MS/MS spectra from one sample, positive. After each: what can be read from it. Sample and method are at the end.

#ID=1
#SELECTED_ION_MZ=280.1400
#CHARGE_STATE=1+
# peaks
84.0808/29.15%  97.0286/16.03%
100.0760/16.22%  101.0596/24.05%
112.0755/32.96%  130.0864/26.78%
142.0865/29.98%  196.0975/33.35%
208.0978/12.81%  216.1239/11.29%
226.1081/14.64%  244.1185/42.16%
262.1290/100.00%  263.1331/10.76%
Likely formula C11H21NO7 ([M+H]+, ion C11H22NO7+). tR 0.3 min.
Fragment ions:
  262.1290 C11H20NO6+ loss of H2O
  244.1185 C11H18NO5+ loss of 2 H2O
  226.1081 C11H16NO4+ loss of 3 H2O
  216.1239 C10H18NO4+ loss of CH2O2 + H2O
  208.0978 C11H14NO3+ loss of H8O4
  196.0975 C10H14NO3+ loss of CH8O4
  142.0865 C7H12NO2+ loss of C4H10O5
  130.0864 C6H12NO2+ loss of C5H10O5
  112.0755 C6H10NO+ loss of C5H12O6
  101.0596 C5H9O2+ loss of C6H13NO5
  100.0760 C5H10NO+ loss of C6H12O6
  97.0286 C5H5O2+ loss of C6H17NO5
  84.0808 C5H10N+ loss of C6H12O7
Ranked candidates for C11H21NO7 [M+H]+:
  17% O=C(O)CCCCNCC(=O)C(O)C(O)C(O)CO
  5% O=CC(NCCCCC(=O)O)C(O)C(O)C(O)CO
  3% O=C(O)CCCCNCC1(O)OC(CO)C(O)C1O (in silico)
  75% none of these

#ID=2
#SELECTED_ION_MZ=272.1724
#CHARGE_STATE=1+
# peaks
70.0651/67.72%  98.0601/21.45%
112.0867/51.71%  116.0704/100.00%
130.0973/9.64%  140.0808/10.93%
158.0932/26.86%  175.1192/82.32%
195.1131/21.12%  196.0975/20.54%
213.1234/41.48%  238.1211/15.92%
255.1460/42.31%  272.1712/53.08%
The ion is C11H22N5O3+. tR 0.3 min.
Fragment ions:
  272.1712 C11H22N5O3+ precursor
  255.1460 C11H19N4O3+ loss of NH3
  213.1234 C10H17N2O3+ loss of CH5N3
  195.1131 C10H15N2O2+ loss of CH7N3O
  175.1192 C6H15N4O2+ loss of C5H7NO
  158.0932 C6H12N3O2+ loss of C5H10N2O
  140.0808 C6H10N3O+ loss of C5H12N2O2
  130.0973 C5H12N3O+ loss of C6H10N2O2
  116.0704 C5H10NO2+ loss of C6H12N4O
  112.0867 C5H10N3+ loss of C6H12N2O3
  98.0601 C5H8NO+ loss of C6H14N4O2
  70.0651 C4H8N+

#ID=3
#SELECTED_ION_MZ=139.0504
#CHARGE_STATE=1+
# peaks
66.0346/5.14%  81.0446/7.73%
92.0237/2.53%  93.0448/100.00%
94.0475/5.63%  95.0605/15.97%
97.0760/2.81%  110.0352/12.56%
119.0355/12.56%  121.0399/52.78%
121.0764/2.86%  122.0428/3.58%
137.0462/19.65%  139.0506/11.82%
[M+H]+ of C6H6N2O2. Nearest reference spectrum Urocanic acid, c1nc[nH]c1C=CC(=O)O; the fit is partial, so an isomer is as likely. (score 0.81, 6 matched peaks). tR 0.3 min.
Fragment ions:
  121.0399 C6H5N2O+ loss of H2O
  95.0605 C5H7N2+ loss of CO2
  93.0448 C5H5N2+ loss of CH2O2
  66.0346 C4H4N+ loss of C2H3NO2

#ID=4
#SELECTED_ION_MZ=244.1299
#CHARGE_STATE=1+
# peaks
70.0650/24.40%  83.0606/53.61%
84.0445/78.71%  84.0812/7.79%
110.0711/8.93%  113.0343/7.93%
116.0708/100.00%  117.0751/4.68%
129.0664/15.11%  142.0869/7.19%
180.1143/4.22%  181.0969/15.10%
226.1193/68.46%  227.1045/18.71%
The ion is C10H18N3O4+. tR 0.3 min.
Fragment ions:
  227.1045 C10H15N2O4+ loss of NH3
  226.1193 C10H16N3O3+ loss of H2O
  181.0969 C9H13N2O2+ loss of CH5NO2
  180.1143 C9H14N3O+ loss of CH2O2 + H2O
  142.0869 C7H12NO2+ loss of C3H6N2O2
  129.0664 C5H9N2O2+ loss of C5H9NO2
  116.0708 C5H10NO2+ loss of C5H8N2O2
  113.0343 C4H5N2O2+ loss of C6H13NO2
  110.0711 C5H8N3+ loss of C5H10O4
  84.0812 C5H10N+ loss of C5H8N2O4
  84.0445 C4H6NO+ loss of C6H12N2O3
  83.0606 C4H7N2+ loss of C6H11NO4
  70.0650 C4H8N+ loss of C6H10N2O4

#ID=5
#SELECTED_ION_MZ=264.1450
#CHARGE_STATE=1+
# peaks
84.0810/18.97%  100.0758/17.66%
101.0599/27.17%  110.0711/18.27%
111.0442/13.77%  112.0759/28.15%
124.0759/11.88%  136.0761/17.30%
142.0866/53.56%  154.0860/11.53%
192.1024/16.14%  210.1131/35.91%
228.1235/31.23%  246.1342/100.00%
Tentative composition C11H22NO6+. tR 0.4 min.
Fragment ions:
  246.1342 C11H20NO5+ loss of H2O
  228.1235 C11H18NO4+ loss of 2 H2O
  210.1131 C11H16NO3+ loss of 3 H2O
  192.1024 C11H14NO2+ loss of H8O4
  154.0860 C8H12NO2+ loss of C3H10O4
  142.0866 C7H12NO2+ loss of C4H10O4
  136.0761 C8H10NO+ loss of C3H12O5
  124.0759 C7H10NO+ loss of C4H12O5
  112.0759 C6H10NO+ loss of C5H12O5
  111.0442 C6H7O2+ loss of C5H15NO4
  101.0599 C5H9O2+ loss of C6H13NO4
  100.0758 C5H10NO+ loss of C6H12O5
  84.0810 C5H10N+ loss of C6H12O6

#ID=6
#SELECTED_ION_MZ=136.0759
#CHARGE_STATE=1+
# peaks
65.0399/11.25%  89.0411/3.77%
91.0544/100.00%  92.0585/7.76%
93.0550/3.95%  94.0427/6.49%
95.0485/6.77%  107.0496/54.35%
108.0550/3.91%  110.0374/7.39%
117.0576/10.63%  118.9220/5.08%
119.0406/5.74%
The ion is C8H10NO+. May be an in-source fragment. tR 0.4 min.
Fragment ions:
  117.0576 C8H7N+•
  107.0496 C7H7O+ loss of CH3N
  95.0485 C6H7O+ loss of C2H3N
  91.0544 C7H7+ loss of CH3NO

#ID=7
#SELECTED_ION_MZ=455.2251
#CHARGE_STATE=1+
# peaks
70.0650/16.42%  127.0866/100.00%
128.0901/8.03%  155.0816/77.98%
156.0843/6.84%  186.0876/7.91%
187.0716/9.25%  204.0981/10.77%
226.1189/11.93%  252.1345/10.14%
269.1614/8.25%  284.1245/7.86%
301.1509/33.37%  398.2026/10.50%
Likely formula C19H30N6O7 ([M+H]+, ion C19H31N6O7+). tR 0.5 min.
Fragment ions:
  398.2026 C17H28N5O6+ loss of C2H3NO
  301.1509 C12H21N4O5+ loss of C7H10N2O2
  284.1245 C12H18N3O5+ loss of C7H13N3O2
  252.1345 C12H18N3O3+
  226.1189 C10H16N3O3+
  204.0981 C7H14N3O4+
  186.0876 C7H12N3O3+
  155.0816 C7H11N2O2+
  127.0866 C6H11N2O+
  70.0650 C4H8N+
Ranked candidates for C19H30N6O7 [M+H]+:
  21% NCC(=O)N1CCCC1C(=O)N1CCCC1C(=O)NC(CCC(N)=O)C(=O)NCC(=O)O (in silico)
  79% none of these

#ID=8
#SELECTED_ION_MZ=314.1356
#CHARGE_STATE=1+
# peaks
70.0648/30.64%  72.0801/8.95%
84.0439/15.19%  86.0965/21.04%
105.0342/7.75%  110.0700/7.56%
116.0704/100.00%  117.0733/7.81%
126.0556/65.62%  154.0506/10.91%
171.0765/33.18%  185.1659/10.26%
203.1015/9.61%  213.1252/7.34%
Likely formula C13H19N3O6 ([M+H]+, ion C13H20N3O6+). tR 0.8 min.
Fragment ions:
  213.1252 C10H17N2O3+ loss of C3H3NO3
  203.1015 C8H15N2O4+ loss of C5H5NO2
  171.0765 C7H11N2O3+ loss of C6H9NO3
  154.0506 C7H8NO3+ loss of C6H12N2O3
  126.0556 C6H8NO2+ loss of C7H12N2O4
  116.0704 C5H10NO2+ loss of C8H10N2O4
  105.0342 C7H5O+
  86.0965 C5H12N+
  84.0439 C4H6NO+
  72.0801 C4H10N+
  70.0648 C4H8N+
Ranked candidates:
  19% O=C1CCC(C(=O)NC(CO)C(=O)N2CCCC2C(=O)O)N1 as [M+H]+ (in silico)
  4% Glu-Ser-Pro, NC(CCC(=O)O)C(=O)NC(CO)C(=O)N1CCCC1C(=O)O as [M+H-H2O]+
  77% none of these

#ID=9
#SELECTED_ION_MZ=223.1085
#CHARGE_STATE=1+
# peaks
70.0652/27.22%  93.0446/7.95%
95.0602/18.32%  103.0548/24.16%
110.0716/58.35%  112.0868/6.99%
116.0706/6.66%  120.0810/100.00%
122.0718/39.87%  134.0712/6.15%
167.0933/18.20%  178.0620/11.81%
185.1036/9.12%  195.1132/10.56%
Likely formula C11H14N2O3 ([M+H]+, ion C11H15N2O3+). tR 0.9 min.
Fragment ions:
  195.1132 C10H15N2O2+ loss of CO
  178.0620 C10H10O3+•
  167.0933 C9H13NO2+•
  122.0718 C8H10O+•
  120.0810 C8H10N+ loss of C3H5NO3
  116.0706 C5H10NO2+ loss of C6H5NO
  103.0548 C8H7+ loss of C3H8N2O3
  95.0602 C5H7N2+ loss of C6H8O3
  93.0446 C5H5N2+ loss of C6H10O3
  70.0652 C4H8N+ loss of C7H7NO3
Ranked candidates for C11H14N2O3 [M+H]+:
  6% Glycyl-phenylalanine, NCC(=O)NC(Cc1ccccc1)C(=O)O
  5% 2-acetamido-N-hydroxy-3-phenylpropanamide, CC(=O)NC(Cc1ccccc1)C(=O)NO
  89% none of these

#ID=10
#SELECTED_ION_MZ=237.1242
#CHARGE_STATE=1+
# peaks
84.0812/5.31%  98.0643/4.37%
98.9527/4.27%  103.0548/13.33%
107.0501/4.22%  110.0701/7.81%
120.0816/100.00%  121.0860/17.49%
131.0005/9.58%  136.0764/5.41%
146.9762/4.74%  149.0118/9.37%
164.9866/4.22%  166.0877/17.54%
Likely formula C12H16N2O3 ([M+H]+, ion C12H17N2O3+). tR 1.3 min.
Fragment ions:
  166.0877 C9H12NO2+ loss of C3H5NO
  136.0764 C8H10NO+ loss of C4H7NO2
  120.0816 C8H10N+ loss of C4H7NO3
  107.0501 C7H7O+ loss of C5H10N2O2
  103.0548 C8H7+ loss of C4H10N2O3
  84.0812 C5H10N+ loss of C7H7NO3

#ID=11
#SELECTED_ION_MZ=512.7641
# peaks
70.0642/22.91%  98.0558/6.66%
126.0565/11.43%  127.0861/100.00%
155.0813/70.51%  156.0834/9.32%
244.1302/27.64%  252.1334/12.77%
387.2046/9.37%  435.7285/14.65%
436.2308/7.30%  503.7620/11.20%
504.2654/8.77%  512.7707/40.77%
Not annotated. tR 1.5 min.

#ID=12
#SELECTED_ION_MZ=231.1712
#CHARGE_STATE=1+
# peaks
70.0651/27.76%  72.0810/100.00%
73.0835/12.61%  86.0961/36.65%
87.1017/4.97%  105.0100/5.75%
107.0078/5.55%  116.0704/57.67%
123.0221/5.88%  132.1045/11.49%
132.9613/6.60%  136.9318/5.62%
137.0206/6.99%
Likely formula C11H22N2O3 ([M+H]+, ion C11H23N2O3+). tR 1.8 min.
Fragment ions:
  116.0704 C5H10NO2+ loss of C6H13NO
  86.0961 C5H12N+ loss of C6H11NO3
  72.0810 C4H10N+ loss of C7H13NO3
  70.0651 C4H8N+ loss of C7H15NO3

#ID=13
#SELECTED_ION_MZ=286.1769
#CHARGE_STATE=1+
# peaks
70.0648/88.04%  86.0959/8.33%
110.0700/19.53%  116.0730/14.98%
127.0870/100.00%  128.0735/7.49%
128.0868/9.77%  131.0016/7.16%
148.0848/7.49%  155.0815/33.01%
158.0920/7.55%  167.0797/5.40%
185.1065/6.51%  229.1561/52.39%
Likely formula C13H23N3O4 ([M+H]+, ion C13H24N3O4+). tR 2.3 min.
Fragment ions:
  229.1561 C11H21N2O3+ loss of C2H3NO
  185.1065 C12H13N2+ loss of CH11NO4
  158.0920 C6H12N3O2+ loss of C7H12O2
  155.0815 C7H11N2O2+ loss of C6H13NO2
  127.0870 C6H11N2O+ loss of C7H13NO3
  86.0959 C5H12N+
  70.0648 C4H8N+

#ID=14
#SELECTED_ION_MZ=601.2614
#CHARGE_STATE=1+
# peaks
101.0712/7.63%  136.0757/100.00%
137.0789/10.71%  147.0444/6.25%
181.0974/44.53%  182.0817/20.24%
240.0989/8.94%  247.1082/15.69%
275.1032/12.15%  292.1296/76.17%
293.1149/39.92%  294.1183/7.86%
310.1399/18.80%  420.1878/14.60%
Likely formula C28H36N6O9 ([M+H]+, ion C28H37N6O9+). tR 2.4 min.
Fragment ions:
  420.1878 C19H26N5O6+ loss of C9H11NO3
  310.1399 C14H20N3O5+
  292.1296 C14H18N3O4+
  247.1082 C13H15N2O3+
  240.0989 C10H14N3O4+
  182.0817 C9H12NO3+
  181.0974 C9H13N2O2+
  147.0444 C9H7O2+
  136.0757 C8H10NO+
  101.0712 C4H9N2O+
Ranked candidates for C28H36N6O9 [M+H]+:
  22% NC(=O)CCC(NC(=O)C(N)Cc1ccc(O)cc1)C(=O)NC(CCC(N)=O)C(=O)NC(Cc1ccc(O)cc1)C(=O)O (in silico)
  78% none of these

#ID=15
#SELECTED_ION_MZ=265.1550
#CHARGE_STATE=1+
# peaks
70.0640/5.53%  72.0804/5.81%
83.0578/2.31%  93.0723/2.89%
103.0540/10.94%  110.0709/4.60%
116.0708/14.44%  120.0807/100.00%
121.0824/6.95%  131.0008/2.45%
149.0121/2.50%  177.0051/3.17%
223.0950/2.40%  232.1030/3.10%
Level 3: related to the [M+H]+ ion of Phenylalanylisoleucine, CCC(C)C(NC(=O)C(N)Cc1ccccc1)C(=O)O, with -CH2 (-14.0157 Da). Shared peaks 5, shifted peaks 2. Ion C14H21N2O3+, neutral C14H20N2O3. Most simply one CH2 fewer (demethylated form or lower homolog), position undetermined. The link is tentative. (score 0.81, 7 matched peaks). tR 2.6 min.
Fragment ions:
  120.0807 C8H10N+ loss of C6H11NO3
  116.0708 C5H10NO2+ loss of C9H11NO
  103.0540 C8H7+ loss of C6H14N2O3
  72.0804 C4H10N+ loss of C10H11NO3
  70.0640 C4H8N+ loss of C10H13NO3

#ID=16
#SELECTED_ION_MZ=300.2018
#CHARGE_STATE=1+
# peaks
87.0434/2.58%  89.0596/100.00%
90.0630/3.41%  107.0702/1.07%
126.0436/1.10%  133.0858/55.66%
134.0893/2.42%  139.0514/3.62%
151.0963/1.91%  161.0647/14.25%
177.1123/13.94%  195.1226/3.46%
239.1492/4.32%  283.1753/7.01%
Level 3: C12H26O7 | [M+NH4]+ | Hexaethylene glycol or isomer | OCCOCCOCCOCCOCCOCCO. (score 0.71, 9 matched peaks). tR 2.6 min.
Fragment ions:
  133.0858 C6H13O3+ loss of C6H17NO4
  89.0596 C4H9O2+
  87.0434 C4H7O2+

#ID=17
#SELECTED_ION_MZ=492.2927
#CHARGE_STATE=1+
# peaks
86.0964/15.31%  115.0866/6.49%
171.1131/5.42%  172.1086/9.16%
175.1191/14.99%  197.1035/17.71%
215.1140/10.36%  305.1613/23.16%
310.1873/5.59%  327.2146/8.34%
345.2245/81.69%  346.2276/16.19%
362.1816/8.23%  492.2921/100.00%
Likely formula C23H37N7O5 ([M+H]+, ion C23H38N7O5+). tR 2.7 min.
Fragment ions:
  492.2921 C23H38N7O5+ precursor
  362.1816 C17H24N5O4+ loss of C6H14N2O
  345.2245 C14H29N6O4+ loss of C9H9NO
  310.1873 C14H24N5O3+ loss of C9H14N2O2
  305.1613 C15H21N4O3+ loss of C8H17N3O2
  215.1140 C8H15N4O3+
  197.1035 C8H13N4O2+
  175.1191 C6H15N4O2+
  172.1086 C7H14N3O2+
  171.1131 C8H15N2O2+
  115.0866 C5H11N2O+
  86.0964 C5H12N+
Ranked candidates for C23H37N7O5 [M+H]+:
  17% CCC(C)C(N)C(=O)NCC(=O)NC(CCCNC(=N)N)C(=O)NC(Cc1ccccc1)C(=O)O (in silico)
  83% none of these

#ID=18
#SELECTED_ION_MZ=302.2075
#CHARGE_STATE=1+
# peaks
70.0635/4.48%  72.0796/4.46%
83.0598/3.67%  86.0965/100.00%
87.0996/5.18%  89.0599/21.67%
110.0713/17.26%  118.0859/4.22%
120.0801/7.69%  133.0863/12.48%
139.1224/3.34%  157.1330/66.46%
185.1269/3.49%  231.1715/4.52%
Likely formula C14H27N3O4 ([M+H]+, ion C14H28N3O4+). tR 2.8 min.
Fragment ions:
  231.1715 C11H23N2O3+ loss of C3H5NO
  157.1330 C8H17N2O+ loss of C6H11NO3
  120.0801 C8H10N+ loss of C6H18N2O4
  118.0859 C5H12NO2+ loss of C9H16N2O2
  110.0713 C5H8N3+ loss of C9H20O4
  86.0965 C5H12N+

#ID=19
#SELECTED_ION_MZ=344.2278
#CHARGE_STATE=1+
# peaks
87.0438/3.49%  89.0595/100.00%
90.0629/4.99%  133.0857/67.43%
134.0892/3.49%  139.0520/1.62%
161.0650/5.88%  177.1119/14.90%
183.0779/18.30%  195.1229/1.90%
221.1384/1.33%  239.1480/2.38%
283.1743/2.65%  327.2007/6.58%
[M+NH4]+ of C14H30O8. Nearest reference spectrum heptaethylene glycol, OCCOCCOCCOCCOCCOCCOCCO; the fit is partial, so an isomer is as likely. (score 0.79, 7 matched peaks). tR 2.8 min.
Fragment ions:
  195.1229 C8H19O5+ loss of C6H15NO3
  133.0857 C6H13O3+
  89.0595 C4H9O2+
  87.0438 C4H7O2+

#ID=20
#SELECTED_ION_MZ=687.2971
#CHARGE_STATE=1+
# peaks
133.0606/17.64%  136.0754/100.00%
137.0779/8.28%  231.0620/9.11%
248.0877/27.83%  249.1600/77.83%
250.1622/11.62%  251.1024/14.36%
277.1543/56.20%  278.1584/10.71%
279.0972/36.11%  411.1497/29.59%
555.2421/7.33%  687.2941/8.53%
Likely formula C32H42N6O11 ([M+H]+, ion C32H43N6O11+). tR 2.9 min.
Fragment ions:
  687.2941 C32H43N6O11+ precursor
  277.1543 C15H21N2O3+
  249.1600 C14H21N2O2+
  248.0877 C8H14N3O6+
  136.0754 C8H10NO+
  133.0606 C4H9N2O3+
Ranked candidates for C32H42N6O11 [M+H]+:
  30% CC(C)CC(NC(=O)C(N)Cc1ccc(O)cc1)C(=O)NC(Cc1ccc(O)cc1)C(=O)NC(CC(=O)O)C(=O)NC(CC(N)=O)C(=O)O
  5% CCC(C)C(NC(=O)C(N)Cc1ccc(O)cc1)C(=O)NC(Cc1ccc(O)cc1)C(=O)NC(CC(=O)O)C(=O)NC(CC(N)=O)C(=O)O (in silico)
  65% none of these

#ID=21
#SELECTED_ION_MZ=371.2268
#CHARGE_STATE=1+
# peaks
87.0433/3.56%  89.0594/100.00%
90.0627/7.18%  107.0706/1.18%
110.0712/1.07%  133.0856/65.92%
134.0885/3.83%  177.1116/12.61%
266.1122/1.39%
[M+H]+ of C16H34O9: Octaethylene glycol, OCCOCCOCCOCCOCCOCCOCCOCCO. Class: Organooxygen compounds. tR 3.1 min.
Fragment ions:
  177.1116 C8H17O4+ from *CCOCCOCCOCCO
  133.0856 C6H13O3+ from *CCOCCOCCO
  89.0594 C4H9O2+ from *CCOCCO
Ranked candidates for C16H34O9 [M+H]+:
  92% Octaethylene glycol, OCCOCCOCCOCCOCCOCCOCCOCCO
  8% none of these

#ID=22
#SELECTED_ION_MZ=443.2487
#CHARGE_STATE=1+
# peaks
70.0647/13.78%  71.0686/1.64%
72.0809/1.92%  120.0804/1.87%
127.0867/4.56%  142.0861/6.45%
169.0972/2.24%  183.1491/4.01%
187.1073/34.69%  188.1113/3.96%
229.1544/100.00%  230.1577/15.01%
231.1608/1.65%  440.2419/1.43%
Likely formula C20H34N4O7 ([M+H]+, ion C20H35N4O7+). tR 3.1 min.
Fragment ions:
  229.1544 C11H21N2O3+
  187.1073 C8H15N2O3+
  183.1491 C10H19N2O+
  142.0861 C7H12NO2+
  127.0867 C6H11N2O+
  70.0647 C4H8N+
Ranked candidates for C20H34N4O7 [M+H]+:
  7% CC(C)CC(NC(=O)C1CCCN1C(=O)C(NC(=O)C(N)CC(=O)O)C(C)C)C(=O)O (in silico)
  4% CCC(C)C(NC(=O)C1CCCN1C(=O)C(NC(=O)C(N)CC(=O)O)C(C)C)C(=O)O (in silico)
  89% none of these

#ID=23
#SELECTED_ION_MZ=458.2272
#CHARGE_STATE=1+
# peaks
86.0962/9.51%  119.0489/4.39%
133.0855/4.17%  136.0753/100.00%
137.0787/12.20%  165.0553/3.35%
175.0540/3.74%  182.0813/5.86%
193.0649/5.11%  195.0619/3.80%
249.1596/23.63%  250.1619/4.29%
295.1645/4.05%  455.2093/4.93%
Likely formula C24H31N3O6 ([M+H]+, ion C24H32N3O6+). Class: Polypeptides. tR 3.2 min.
Fragment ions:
  295.1645 C15H23N2O4+ loss of C9H9NO2
  249.1596 C14H21N2O2+
  193.0649 C14H9O+
  182.0813 C9H12NO3+
  136.0753 C8H10NO+
  119.0489 C8H7O+
  86.0962 C5H12N+
Ranked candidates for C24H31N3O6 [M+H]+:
  45% Tyr-Leu-Tyr, CC(C)CC(NC(=O)C(N)Cc1ccc(O)cc1)C(=O)NC(Cc1ccc(O)cc1)C(=O)O
  55% none of these

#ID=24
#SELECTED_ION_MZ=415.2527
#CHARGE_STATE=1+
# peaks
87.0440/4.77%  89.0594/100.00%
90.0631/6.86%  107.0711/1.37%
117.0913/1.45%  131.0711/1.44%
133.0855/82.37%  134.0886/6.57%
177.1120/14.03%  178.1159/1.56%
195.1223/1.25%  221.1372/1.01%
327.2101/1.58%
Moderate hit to Nonaethylene glycol, OCCOCCOCCOCCOCCOCCOCCOCCOCCO; C18H38O10 as [M+H]+. The formula is firmer than the structure. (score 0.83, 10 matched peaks). tR 3.2 min.
Fragment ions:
  221.1372 C10H21O5+ loss of C8H18O5
  195.1223 C8H19O5+
  177.1120 C8H17O4+
  133.0855 C6H13O3+
  131.0711 C6H11O3+
  107.0711 C4H11O3+
  89.0594 C4H9O2+
  87.0440 C4H7O2+

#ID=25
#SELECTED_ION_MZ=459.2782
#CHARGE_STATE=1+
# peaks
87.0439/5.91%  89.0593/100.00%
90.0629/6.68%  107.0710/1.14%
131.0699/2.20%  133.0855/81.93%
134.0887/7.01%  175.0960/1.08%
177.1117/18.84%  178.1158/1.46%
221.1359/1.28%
Level 3: C20H42O11 | [M+H]+ | decaethylene glycol or isomer | OCCOCCOCCOCCOCCOCCOCCOCCOCCOCCO. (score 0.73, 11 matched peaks). tR 3.3 min.
Fragment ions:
  177.1117 C8H17O4+
  175.0960 C8H15O4+
  133.0855 C6H13O3+
  131.0699 C6H11O3+
  107.0710 C4H11O3+
  89.0593 C4H9O2+
  87.0439 C4H7O2+

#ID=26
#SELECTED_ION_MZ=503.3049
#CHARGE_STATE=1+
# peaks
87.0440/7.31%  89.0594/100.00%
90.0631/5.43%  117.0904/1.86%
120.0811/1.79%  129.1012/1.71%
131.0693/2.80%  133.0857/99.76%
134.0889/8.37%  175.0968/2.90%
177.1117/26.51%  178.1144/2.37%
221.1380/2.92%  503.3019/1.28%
Neutral formula C22H46O12 ([M+H]+); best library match undecaethylene glycol, SMILES C(COCCOCCOCCOCCOCCOCCO)OCCOCCOCCOCCO. Isomers are not excluded. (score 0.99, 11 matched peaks). tR 3.4 min.
Fragment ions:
  503.3019 C22H47O12+ precursor
  221.1380 C10H21O5+ from *CCOCCOCCOCCOCCO
  177.1117 C8H17O4+ from *CCOCCOCCOCCO
  175.0968 C8H15O4+
  133.0857 C6H13O3+ from *CCOCCOCCO
  131.0693 C6H11O3+
  117.0904 C6H13O2+
  89.0594 C4H9O2+ from *CCOCCO
  87.0440 C4H7O2+

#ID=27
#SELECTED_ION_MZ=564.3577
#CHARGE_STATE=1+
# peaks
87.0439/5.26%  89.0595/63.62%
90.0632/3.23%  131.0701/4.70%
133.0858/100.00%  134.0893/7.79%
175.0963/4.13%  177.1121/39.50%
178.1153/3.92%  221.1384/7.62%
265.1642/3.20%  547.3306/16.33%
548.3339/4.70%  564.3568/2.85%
dodecaethylene glycol, C24H50O13, [M+NH4]+, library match (level 2). SMILES OCCOCCOCCOCCOCCOCCOCCOCCOCCOCCOCCOCCO. tR 3.5 min.
Fragment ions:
  564.3568 C24H54NO13+ precursor
  547.3306 C24H51O13+ loss of NH3
  265.1642 C12H25O6+ from *CCOCCOCCOCCOCCOCCO
  221.1384 C10H21O5+ from *CCOCCOCCOCCOCCO
  177.1121 C8H17O4+ from *CCOCCOCCOCCO
  175.0963 C8H15O4+
  133.0858 C6H13O3+ from *CCOCCOCCO
  131.0701 C6H11O3+
  89.0595 C4H9O2+ from *CCOCCO
  87.0439 C4H7O2+

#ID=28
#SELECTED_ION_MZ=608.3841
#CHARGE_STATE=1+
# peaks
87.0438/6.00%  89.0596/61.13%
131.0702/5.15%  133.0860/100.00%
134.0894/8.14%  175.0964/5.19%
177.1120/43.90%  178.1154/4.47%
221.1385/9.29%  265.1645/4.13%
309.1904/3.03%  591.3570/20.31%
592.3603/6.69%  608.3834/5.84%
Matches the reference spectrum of HO-PEG13-OH. Formula C26H54O14, ion [M+NH4]+, structure OCCOCCOCCOCCOCCOCCOCCOCCOCCOCCOCCOCCOCCO. tR 3.5 min.
Fragment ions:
  608.3834 C26H58NO14+ precursor
  309.1904 C14H29O7+ from *CCOCCOCCOCCOCCOCCOCCO
  265.1645 C12H25O6+ from *CCOCCOCCOCCOCCOCCO
  221.1385 C10H21O5+ from *CCOCCOCCOCCOCCO
  177.1120 C8H17O4+ from *CCOCCOCCOCCO
  133.0860 C6H13O3+ from *CCOCCOCCO
  89.0596 C4H9O2+ from *CCOCCO
  87.0438 C4H7O2+

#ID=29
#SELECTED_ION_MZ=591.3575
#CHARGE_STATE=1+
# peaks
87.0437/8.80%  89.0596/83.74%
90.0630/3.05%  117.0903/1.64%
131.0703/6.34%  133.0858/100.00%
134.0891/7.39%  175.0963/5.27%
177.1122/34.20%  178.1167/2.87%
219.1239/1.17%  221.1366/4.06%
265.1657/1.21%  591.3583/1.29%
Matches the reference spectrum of HO-PEG13-OH. Formula C26H54O14, ion [M+H]+, structure C(COCCOCCOCCOCCOCCO)OCCOCCOCCOCCOCCOCCOCCO. A positional isomer or stereoisomer could give the same spectrum. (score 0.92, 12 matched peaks) May be an in-source fragment of scan 28. tR 3.5 min.
Fragment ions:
  591.3583 C26H55O14+ precursor
  265.1657 C12H25O6+ from *CCOCCOCCOCCOCCOCCO
  177.1122 C8H17O4+ from *CCOCCOCCOCCO
  175.0963 C8H15O4+
  133.0858 C6H13O3+ from *CCOCCOCCO
  131.0703 C6H11O3+
  117.0903 C6H13O2+
  89.0596 C4H9O2+ from *CCOCCO
  87.0437 C4H7O2+

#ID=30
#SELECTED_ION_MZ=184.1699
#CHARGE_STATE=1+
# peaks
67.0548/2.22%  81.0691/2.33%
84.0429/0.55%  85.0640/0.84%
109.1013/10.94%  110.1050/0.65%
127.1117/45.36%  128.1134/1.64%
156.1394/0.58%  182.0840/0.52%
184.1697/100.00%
The ion is C11H22NO+. tR 3.8 min.
Fragment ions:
  184.1697 C11H22NO+ precursor
  127.1117 C8H15O+ loss of C3H7N
  109.1013 C8H13+ loss of C3H9NO
  81.0691 C6H9+ loss of C5H13NO
  67.0548 C5H7+ loss of C6H15NO

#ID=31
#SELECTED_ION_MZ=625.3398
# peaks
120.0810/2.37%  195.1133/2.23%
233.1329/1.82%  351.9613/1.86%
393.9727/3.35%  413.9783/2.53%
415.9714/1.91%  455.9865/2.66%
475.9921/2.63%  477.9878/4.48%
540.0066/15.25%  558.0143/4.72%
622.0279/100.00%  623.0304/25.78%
Not annotated. tR 4.0 min.

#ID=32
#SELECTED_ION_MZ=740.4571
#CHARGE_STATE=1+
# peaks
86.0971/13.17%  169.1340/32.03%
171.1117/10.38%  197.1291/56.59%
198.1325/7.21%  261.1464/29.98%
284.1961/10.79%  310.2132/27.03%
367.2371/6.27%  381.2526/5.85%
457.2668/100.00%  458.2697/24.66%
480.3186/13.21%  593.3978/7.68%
Likely formula C35H61N7O10 ([M+H]+, ion C35H62N7O10+). tR 4.2 min.
Fragment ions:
  593.3978 C29H57N2O10+ loss of C6H5N5
  457.2668 C21H37N4O7+
  310.2132 C16H28N3O3+
  284.1961 C14H26N3O3+
  197.1291 C10H17N2O2+
  169.1340 C9H17N2O+
  86.0971 C5H12N+

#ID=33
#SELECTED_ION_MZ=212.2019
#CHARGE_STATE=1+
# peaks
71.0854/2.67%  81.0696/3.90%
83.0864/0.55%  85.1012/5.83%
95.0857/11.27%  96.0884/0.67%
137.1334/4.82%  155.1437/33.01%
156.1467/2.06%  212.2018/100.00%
The ion is C13H26NO+. tR 4.6 min.
Fragment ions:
  212.2018 C13H26NO+ precursor
  155.1437 C10H19O+ loss of C3H7N
  137.1334 C10H17+ loss of C3H9NO
  95.0857 C7H11+ loss of C6H15NO
  85.1012 C6H13+ loss of C7H13NO
  81.0696 C6H9+ loss of C7H17NO
  71.0854 C5H11+ loss of C8H15NO

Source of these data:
Sample origin: Homo sapiens
Instrument: maXis
Time: time point 2
Material: saliva
Method: Vials
Treatment: after tooth brushing
Extract: methanol
Project: SEED - Saliva Metabolomics
